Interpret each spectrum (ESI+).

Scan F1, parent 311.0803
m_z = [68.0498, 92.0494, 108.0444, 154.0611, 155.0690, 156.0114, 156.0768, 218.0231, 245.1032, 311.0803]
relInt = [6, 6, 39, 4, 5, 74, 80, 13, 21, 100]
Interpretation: Level 2: Sulfadimethoxine | C12H14N4O4S | [M+H]+ | COc1cc(NS(=O)(=O)c2ccc(N)cc2)nc(OC)n1 The spectrum does not separate it from Sulfadoxine (COc1ncnc(NS(=O)(=O)c2ccc(N)cc2)c1OC). (Benzenoids > Benzene and substituted derivatives). tR 3.7 min.
Peaks: 92.0494 C6H6N+ | 108.0444 C6H6NO+ | 154.0611 C6H8N3O2+ | 156.0114 C6H6NO2S+ | 156.0768 C6H10N3O2+ | 218.0231 C6H8N3O4S+ loss of C6H7N | 245.1032 C12H13N4O2+ loss of H2O2S | 311.0803 C12H15N4O4S+ precursor

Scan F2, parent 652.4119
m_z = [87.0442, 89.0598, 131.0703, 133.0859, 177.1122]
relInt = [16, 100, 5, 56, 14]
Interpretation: Tentative: HO-PEG14-OH (C28H58O15, [M+NH4]+), OCCOCCOCCOCCOCCOCCOCCOCCOCCOCCOCCOCCOCCOCCO, or a close isomer. tR 3.1 min.
Peaks: 87.0442 C4H7O2+ | 89.0598 C4H9O2+ | 131.0703 C6H11O3+ | 133.0859 C6H13O3+ | 177.1122 C8H17O4+

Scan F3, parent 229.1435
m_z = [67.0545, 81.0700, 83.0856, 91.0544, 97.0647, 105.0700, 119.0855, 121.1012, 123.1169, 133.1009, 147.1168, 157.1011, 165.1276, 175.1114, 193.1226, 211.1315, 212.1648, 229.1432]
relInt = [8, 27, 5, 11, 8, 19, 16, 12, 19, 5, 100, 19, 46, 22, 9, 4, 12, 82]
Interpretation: Tentative: FA 12:2;O2 (C12H20O4, [M+H]+). (fatty acid). tR 3.3 min.
Peaks: 67.0545 C5H7+ | 81.0700 C6H9+ | 83.0856 C6H11+ | 91.0544 C7H7+ | 97.0647 C6H9O+ | 105.0700 C8H9+ | 119.0855 C9H11+ | 121.1012 C9H13+ | 123.1169 C9H15+ | 133.1009 C10H13+ loss of C2H8O4 | 147.1168 C11H15+ loss of CH6O4 | 157.1011 C12H13+ loss of H8O4 | 165.1276 C11H17O+ loss of CH2O2 + H2O | 175.1114 C12H15O+ loss of 3 H2O | 193.1226 C12H17O2+ loss of 2 H2O | 229.1432 C12H21O4+ precursor

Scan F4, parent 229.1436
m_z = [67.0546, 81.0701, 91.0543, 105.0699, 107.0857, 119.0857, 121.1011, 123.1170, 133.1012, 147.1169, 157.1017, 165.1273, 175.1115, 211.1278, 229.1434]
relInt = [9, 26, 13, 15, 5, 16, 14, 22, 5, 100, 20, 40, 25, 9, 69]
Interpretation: C12H20O4, [M+H]+: FA 12:2;O2 or an isomer (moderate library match). The places of the oxygens and of any double bond are not determined. (fatty acid). tR 4.0 min.
Peaks: 67.0546 C5H7+ | 81.0701 C6H9+ | 91.0543 C7H7+ | 105.0699 C8H9+ | 107.0857 C8H11+ | 119.0857 C9H11+ | 121.1011 C9H13+ | 123.1170 C9H15+ | 133.1012 C10H13+ loss of C2H8O4 | 147.1169 C11H15+ loss of CH6O4 | 157.1017 C12H13+ loss of H8O4 | 165.1273 C11H17O+ loss of CH2O2 + H2O | 175.1115 C12H15O+ loss of 3 H2O | 229.1434 C12H21O4+ precursor

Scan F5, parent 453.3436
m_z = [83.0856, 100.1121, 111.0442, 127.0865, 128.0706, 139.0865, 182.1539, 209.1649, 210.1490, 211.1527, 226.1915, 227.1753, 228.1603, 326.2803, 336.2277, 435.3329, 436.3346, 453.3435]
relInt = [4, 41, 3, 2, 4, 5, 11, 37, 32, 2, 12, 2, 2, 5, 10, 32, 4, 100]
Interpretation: The ion is C24H45N4O4+. Class: Lactams. tR 3.0 min.
Peaks: 83.0856 C6H11+ | 100.1121 C6H14N+ | 111.0442 C6H7O2+ | 127.0865 C6H11N2O+ | 128.0706 C6H10NO2+ | 139.0865 C7H11N2O+ | 182.1539 C11H20NO+ | 209.1649 C12H21N2O+ | 210.1490 C12H20NO2+ | 226.1915 C12H24N3O+ | 227.1753 C12H23N2O2+ | 228.1603 C12H22NO3+ | 326.2803 C18H36N3O2+ | 336.2277 C18H30N3O3+ | 435.3329 C24H43N4O3+ loss of H2O | 453.3435 C24H45N4O4+ precursor

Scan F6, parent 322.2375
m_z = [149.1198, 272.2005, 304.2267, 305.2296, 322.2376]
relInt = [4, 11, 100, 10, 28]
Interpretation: Likely formula C19H31NO3 ([M+H]+, ion C19H32NO3+). tR 4.4 min.
Peaks: 272.2005 C18H26NO+ loss of CH6O2 | 304.2267 C19H30NO2+ loss of H2O | 322.2376 C19H32NO3+ precursor

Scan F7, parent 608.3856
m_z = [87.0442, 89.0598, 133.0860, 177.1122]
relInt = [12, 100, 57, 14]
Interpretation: Tentative: HO-PEG13-OH (C26H54O14, [M+NH4]+), OCCOCCOCCOCCOCCOCCOCCOCCOCCOCCOCCOCCOCCO, or a close isomer. tR 3.0 min.
Peaks: 87.0442 C4H7O2+ | 89.0598 C4H9O2+ | 133.0860 C6H13O3+ | 177.1122 C8H17O4+

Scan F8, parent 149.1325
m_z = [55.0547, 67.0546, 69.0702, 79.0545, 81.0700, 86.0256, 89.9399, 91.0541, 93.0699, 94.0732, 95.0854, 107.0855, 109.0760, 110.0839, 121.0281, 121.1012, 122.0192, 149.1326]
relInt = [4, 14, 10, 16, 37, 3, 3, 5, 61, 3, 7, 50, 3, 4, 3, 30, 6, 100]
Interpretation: The ion is C11H17+. Possibly formed in the source. tR 4.5 min.
Peaks: 55.0547 C4H7+ loss of C7H10 | 67.0546 C5H7+ loss of C6H10 | 69.0702 C5H9+ loss of C6H8 | 79.0545 C6H7+ loss of C5H10 | 81.0700 C6H9+ loss of C5H8 | 91.0541 C7H7+ loss of C4H10 | 93.0699 C7H9+ loss of C4H8 | 95.0854 C7H11+ loss of C4H6 | 107.0855 C8H11+ loss of C3H6 | 121.1012 C9H13+ loss of C2H4 | 149.1326 C11H17+ precursor

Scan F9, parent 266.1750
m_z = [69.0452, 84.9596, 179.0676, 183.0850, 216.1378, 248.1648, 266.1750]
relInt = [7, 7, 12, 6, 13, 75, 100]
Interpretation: The ion is C15H24NO3+. tR 3.2 min.
Peaks: 216.1378 C14H18NO+ loss of CH6O2 | 248.1648 C15H22NO2+ loss of H2O | 266.1750 C15H24NO3+ precursor

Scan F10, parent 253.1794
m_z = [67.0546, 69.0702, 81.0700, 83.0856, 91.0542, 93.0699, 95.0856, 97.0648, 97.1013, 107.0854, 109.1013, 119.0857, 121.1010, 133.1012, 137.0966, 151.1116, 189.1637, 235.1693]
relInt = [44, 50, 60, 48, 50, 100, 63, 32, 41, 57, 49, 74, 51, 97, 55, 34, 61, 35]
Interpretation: The ion is C15H25O3+. tR 4.4 min.
Peaks: 67.0546 C5H7+ | 69.0702 C5H9+ | 81.0700 C6H9+ | 83.0856 C6H11+ | 91.0542 C7H7+ | 93.0699 C7H9+ | 95.0856 C7H11+ | 97.0648 C6H9O+ | 97.1013 C7H13+ | 107.0854 C8H11+ | 109.1013 C8H13+ | 119.0857 C9H11+ | 121.1010 C9H13+ | 133.1012 C10H13+ | 137.0966 C9H13O+ | 151.1116 C10H15O+ | 189.1637 C14H21+ loss of CH2O2 + H2O | 235.1693 C15H23O2+ loss of H2O

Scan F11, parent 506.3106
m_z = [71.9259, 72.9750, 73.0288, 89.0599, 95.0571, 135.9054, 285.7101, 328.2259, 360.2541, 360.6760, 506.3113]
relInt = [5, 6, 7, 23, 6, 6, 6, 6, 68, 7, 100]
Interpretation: The ion is C28H44NO7+. tR 4.5 min.
Peaks: 73.0288 C3H5O2+ | 328.2259 C21H30NO2+ | 360.2541 C22H34NO3+ | 506.3113 C28H44NO7+ precursor

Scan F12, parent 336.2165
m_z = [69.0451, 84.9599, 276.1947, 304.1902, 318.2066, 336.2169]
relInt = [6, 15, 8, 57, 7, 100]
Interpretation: Likely formula C19H29NO4 ([M+H]+, ion C19H30NO4+). tR 3.8 min.
Peaks: 276.1947 C17H26NO2+ loss of C2H4O2 | 304.1902 C18H26NO3+ loss of CH4O | 318.2066 C19H28NO3+ loss of H2O | 336.2169 C19H30NO4+ precursor
Chance of each structure for C19H29NO4 [M+H]+: CCCC(=O)C1=C(N2CCCCC2)CC(C)(C)C(C(=O)OC)C1=O: 30% | methyl 12-(4-hydroxyanilino)-12-oxododecanoate, COC(=O)CCCCCCCCCCC(=O)Nc1ccc(O)cc1: 6% | 2-[[(2S)-2-methoxy-2-phenylacetyl]amino]decanoic acid, CCCCCCCCC(NC(=O)C(OC)c1ccccc1)C(=O)O: 3% | other: 61%

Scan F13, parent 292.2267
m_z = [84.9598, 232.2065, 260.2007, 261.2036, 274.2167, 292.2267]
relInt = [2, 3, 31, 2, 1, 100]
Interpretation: Likely formula C18H29NO2 ([M+H]+, ion C18H30NO2+). tR 4.5 min.
Peaks: 232.2065 C16H26N+ loss of C2H4O2 | 260.2007 C17H26NO+ loss of CH4O | 274.2167 C18H28NO+ loss of H2O | 292.2267 C18H30NO2+ precursor

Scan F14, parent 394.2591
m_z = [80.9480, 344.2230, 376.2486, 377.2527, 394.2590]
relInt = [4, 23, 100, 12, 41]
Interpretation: Likely formula C22H35NO5 ([M+H]+, ion C22H36NO5+). Class: Prenol lipids. tR 4.5 min.
Peaks: 344.2230 C21H30NO3+ loss of CH6O2 | 376.2486 C22H34NO4+ loss of H2O | 394.2590 C22H36NO5+ precursor

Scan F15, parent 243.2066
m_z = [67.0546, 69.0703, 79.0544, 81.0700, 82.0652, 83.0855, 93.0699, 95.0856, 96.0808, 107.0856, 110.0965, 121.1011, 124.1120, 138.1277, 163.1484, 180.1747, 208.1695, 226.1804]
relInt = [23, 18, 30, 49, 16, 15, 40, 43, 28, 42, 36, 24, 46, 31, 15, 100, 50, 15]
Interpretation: Likely formula C13H23NO2 ([M+NH4]+, ion C13H27N2O2+). tR 4.5 min.
Peaks: 67.0546 C5H7+ | 69.0703 C5H9+ | 79.0544 C6H7+ | 81.0700 C6H9+ | 82.0652 C5H8N+ | 83.0855 C6H11+ | 93.0699 C7H9+ | 95.0856 C7H11+ | 96.0808 C6H10N+ | 107.0856 C8H11+ | 110.0965 C7H12N+ | 121.1011 C9H13+ | 124.1120 C8H14N+ | 138.1277 C9H16N+ | 163.1484 C12H19+ loss of CH8N2O2 | 180.1747 C12H22N+ loss of CH5NO2 | 208.1695 C13H22NO+ loss of H2O + NH3 | 226.1804 C13H24NO2+ loss of NH3
Chance of each structure for C13H23NO2 [M+NH4]+: 12-cyanododecanoic acid, N#CCCCCCCCCCCCC(=O)O: 32% | other: 68%

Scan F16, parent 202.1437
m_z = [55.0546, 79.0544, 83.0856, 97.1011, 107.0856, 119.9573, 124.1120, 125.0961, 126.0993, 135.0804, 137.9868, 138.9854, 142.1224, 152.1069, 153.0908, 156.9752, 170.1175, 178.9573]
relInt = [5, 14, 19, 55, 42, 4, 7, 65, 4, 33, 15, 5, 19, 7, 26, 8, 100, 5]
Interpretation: Likely formula C10H19NO3 ([M+H]+, ion C10H20NO3+). Class: Fatty Acyls. tR 3.4 min.
Peaks: 55.0546 C4H7+ | 79.0544 C6H7+ | 83.0856 C6H11+ | 97.1011 C7H13+ | 107.0856 C8H11+ loss of C2H9NO3 | 124.1120 C8H14N+ loss of C2H6O3 | 125.0961 C8H13O+ loss of C2H7NO2 | 135.0804 C9H11O+ loss of CH9NO2 | 142.1224 C8H16NO+ loss of C2H4O2 | 152.1069 C9H14NO+ loss of CH6O2 | 153.0908 C9H13O2+ loss of CH7NO | 170.1175 C9H16NO2+ loss of CH4O
Chance of each structure for C10H19NO3 [M+H]+: methyl 9-amino-9-oxononanoate, COC(=O)CCCCCCCC(N)=O: 42% | 10-amino-10-oxodecanoic acid, NC(=O)CCCCCCCCC(=O)O: 3% | 8-amino-3,6-dimethyl-8-oxooctanoic acid, CC(CCC(C)CC(=O)O)CC(N)=O: 3% | other: 52%

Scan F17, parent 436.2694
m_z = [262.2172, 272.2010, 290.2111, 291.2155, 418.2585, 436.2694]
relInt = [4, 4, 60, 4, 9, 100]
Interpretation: Likely formula C24H37NO6 ([M+H]+, ion C24H38NO6+). tR 4.0 min.
Peaks: 262.2172 C17H28NO+ | 272.2010 C18H26NO+ | 290.2111 C18H28NO2+ | 418.2585 C24H36NO5+ loss of H2O | 436.2694 C24H38NO6+ precursor

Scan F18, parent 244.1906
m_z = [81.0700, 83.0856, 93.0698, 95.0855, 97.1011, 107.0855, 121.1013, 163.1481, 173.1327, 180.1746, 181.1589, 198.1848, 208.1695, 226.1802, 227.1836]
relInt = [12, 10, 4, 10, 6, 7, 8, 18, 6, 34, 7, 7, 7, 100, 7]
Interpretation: Likely formula C13H25NO3 ([M+H]+, ion C13H26NO3+). Class: Fatty Acyls. tR 4.3 min.
Peaks: 81.0700 C6H9+ | 83.0856 C6H11+ | 93.0698 C7H9+ | 95.0855 C7H11+ | 97.1011 C7H13+ | 107.0855 C8H11+ | 121.1013 C9H13+ | 163.1481 C12H19+ loss of CH7NO3 | 173.1327 C13H17+ loss of H9NO3 | 180.1746 C12H22N+ loss of CH2O2 + H2O | 181.1589 C12H21O+ loss of CH5NO2 | 198.1848 C12H24NO+ loss of CH2O2 | 208.1695 C13H22NO+ loss of 2 H2O | 226.1802 C13H24NO2+ loss of H2O
Chance of each structure for C13H25NO3 [M+H]+: 13-amino-13-oxotridecanoic acid, NC(=O)CCCCCCCCCCCC(=O)O (in silico): 21% | other: 79%

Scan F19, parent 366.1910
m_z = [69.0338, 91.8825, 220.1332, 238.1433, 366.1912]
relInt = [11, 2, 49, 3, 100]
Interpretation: The ion is C19H28NO6+. tR 3.0 min.
Peaks: 69.0338 C4H5O+ | 220.1332 C13H18NO2+ | 238.1433 C13H20NO3+ | 366.1912 C19H28NO6+ precursor

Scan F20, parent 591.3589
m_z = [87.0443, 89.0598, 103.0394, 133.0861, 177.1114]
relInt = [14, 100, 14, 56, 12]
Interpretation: Tentative: HO-PEG13-OH (C26H54O14, [M+H]+), OCCOCCOCCOCCOCCOCCOCCOCCOCCOCCOCCOCCOCCO, or a close isomer. tR 3.0 min.
Peaks: 87.0443 C4H7O2+ | 89.0598 C4H9O2+ | 133.0861 C6H13O3+ | 177.1114 C8H17O4+

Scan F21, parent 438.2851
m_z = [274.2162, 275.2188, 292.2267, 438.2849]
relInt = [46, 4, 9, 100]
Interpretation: Ion formula probably C24H40NO6+. tR 3.9 min.
Peaks: 274.2162 C18H28NO+ | 292.2267 C18H30NO2+ | 438.2849 C24H40NO6+ precursor

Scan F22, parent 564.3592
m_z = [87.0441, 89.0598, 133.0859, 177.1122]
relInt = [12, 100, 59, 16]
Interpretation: Level 2: dodecaethylene glycol | C24H50O13 | [M+NH4]+ | OCCOCCOCCOCCOCCOCCOCCOCCOCCOCCOCCOCCO. Class: Organic oxygen compounds / Organooxygen compounds. tR 2.9 min.
Peaks: 87.0441 C4H7O2+ | 89.0598 C4H9O2+ | 133.0859 C6H13O3+ | 177.1122 C8H17O4+

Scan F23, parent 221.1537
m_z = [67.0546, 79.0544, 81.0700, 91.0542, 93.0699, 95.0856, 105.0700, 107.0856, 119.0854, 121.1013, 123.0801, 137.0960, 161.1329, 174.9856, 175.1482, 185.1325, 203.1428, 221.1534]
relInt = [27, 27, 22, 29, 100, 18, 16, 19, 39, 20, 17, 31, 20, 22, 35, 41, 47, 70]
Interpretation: The ion is C14H21O2+. tR 3.9 min.
Peaks: 67.0546 C5H7+ | 79.0544 C6H7+ | 81.0700 C6H9+ | 91.0542 C7H7+ | 93.0699 C7H9+ | 95.0856 C7H11+ | 105.0700 C8H9+ | 107.0856 C8H11+ | 119.0854 C9H11+ | 121.1013 C9H13+ | 123.0801 C8H11O+ loss of C6H10O | 137.0960 C9H13O+ loss of C5H8O | 161.1329 C12H17+ loss of C2H4O2 | 175.1482 C13H19+ loss of CH2O2 | 185.1325 C14H17+ loss of 2 H2O | 203.1428 C14H19O+ loss of H2O | 221.1534 C14H21O2+ precursor

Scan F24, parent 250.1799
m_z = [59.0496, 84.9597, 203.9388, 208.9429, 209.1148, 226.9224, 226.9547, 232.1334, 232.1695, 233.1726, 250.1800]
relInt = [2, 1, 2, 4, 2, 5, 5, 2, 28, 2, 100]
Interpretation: Likely formula C15H23NO2 ([M+H]+, ion C15H24NO2+). tR 3.1 min.
Peaks: 59.0496 C3H7O+ | 232.1695 C15H22NO+ loss of H2O | 250.1800 C15H24NO2+ precursor
Chance of each structure for C15H23NO2 [M+H]+: N,O-Desmethyltramadol, CN(C)CC1CCCCC1(O)c1cccc(O)c1: 30% | CCCC1CCCC(C(O)c2cccc(O)c2)N1: 8% | Nupharolutine, CC1CCC(c2ccoc2)N2CC(C)(O)CCC12: 7% | CC1CC(O)C2C(C)CCC(c3ccoc3)N2C1: 6% | N-Desmethyltramadol, CNCC1CCCCC1(O)c1cccc(OC)c1: 5% | other: 44%

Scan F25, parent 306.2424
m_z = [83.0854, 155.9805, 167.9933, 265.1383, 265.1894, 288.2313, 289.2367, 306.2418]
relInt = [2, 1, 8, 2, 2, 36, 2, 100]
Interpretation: The ion is C19H32NO2+. tR 4.5 min.
Peaks: 83.0854 C6H11+ | 288.2313 C19H30NO+ loss of H2O | 306.2418 C19H32NO2+ precursor

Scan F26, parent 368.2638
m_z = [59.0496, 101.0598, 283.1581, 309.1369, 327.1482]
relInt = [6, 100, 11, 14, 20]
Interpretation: Likely formula C17H34O7 ([M+NH4]+, ion C17H38NO7+). Class: Organooxygen compounds. tR 4.3 min.
Peaks: 59.0496 C3H7O+ | 101.0598 C5H9O2+
Chance of each structure for C17H34O7 [M+NH4]+: CC(=O)OCC(C)OCC(C)OCC(C)OCC(C)OCC(C)O (in silico): 7% | CC(=O)OC(C)COC(C)COC(C)COC(C)COC(C)CO (in silico): 5% | other: 88%

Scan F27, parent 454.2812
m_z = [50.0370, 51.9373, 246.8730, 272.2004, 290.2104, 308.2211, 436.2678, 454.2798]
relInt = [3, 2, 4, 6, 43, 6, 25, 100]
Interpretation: The ion is C24H40NO7+. tR 3.6 min.
Peaks: 272.2004 C18H26NO+ | 290.2104 C18H28NO2+ | 308.2211 C18H30NO3+ | 436.2678 C24H38NO6+ loss of H2O | 454.2798 C24H40NO7+ precursor

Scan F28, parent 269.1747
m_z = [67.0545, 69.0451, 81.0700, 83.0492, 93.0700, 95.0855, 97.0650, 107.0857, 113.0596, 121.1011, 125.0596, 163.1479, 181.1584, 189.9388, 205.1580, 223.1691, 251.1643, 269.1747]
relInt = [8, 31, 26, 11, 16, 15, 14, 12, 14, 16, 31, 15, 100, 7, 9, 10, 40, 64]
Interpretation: The ion is C15H25O4+. tR 4.5 min.
Peaks: 67.0545 C5H7+ | 81.0700 C6H9+ | 83.0492 C5H7O+ | 93.0700 C7H9+ | 95.0855 C7H11+ | 97.0650 C6H9O+ | 107.0857 C8H11+ | 113.0596 C6H9O2+ | 121.1011 C9H13+ | 125.0596 C7H9O2+ | 163.1479 C12H19+ | 181.1584 C12H21O+ loss of C3H4O3 | 205.1580 C14H21O+ loss of CH2O2 + H2O | 223.1691 C14H23O2+ loss of CH2O2 | 251.1643 C15H23O3+ loss of H2O | 269.1747 C15H25O4+ precursor

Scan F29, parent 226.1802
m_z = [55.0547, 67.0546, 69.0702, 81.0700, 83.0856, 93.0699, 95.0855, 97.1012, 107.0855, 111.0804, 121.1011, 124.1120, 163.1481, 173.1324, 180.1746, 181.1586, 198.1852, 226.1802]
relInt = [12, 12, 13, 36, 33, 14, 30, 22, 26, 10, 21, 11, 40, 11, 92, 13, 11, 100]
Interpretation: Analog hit: FA 13:1;O2 | [M+H-H2O]+ | delta -0.9840 | +HN -O. Ion formula C13H24NO2+. Likely change: O replaced by NH (such as acid to amide). The formula is firmer than the structure. tR 4.3 min.
Peaks: 55.0547 C4H7+ | 67.0546 C5H7+ | 69.0702 C5H9+ | 81.0700 C6H9+ | 83.0856 C6H11+ | 93.0699 C7H9+ | 95.0855 C7H11+ | 97.1012 C7H13+ | 107.0855 C8H11+ | 111.0804 C7H11O+ | 121.1011 C9H13+ | 124.1120 C8H14N+ | 163.1481 C12H19+ loss of CH5NO2 | 180.1746 C12H22N+ loss of CH2O2 | 181.1586 C12H21O+ loss of CH3NO | 226.1802 C13H24NO2+ precursor

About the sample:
Acquired on: Q Exactive
Sample: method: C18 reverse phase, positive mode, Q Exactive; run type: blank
Data set: ONR Primary - plasma
Keywords: sleep, GNPS, plasma, metabolomics
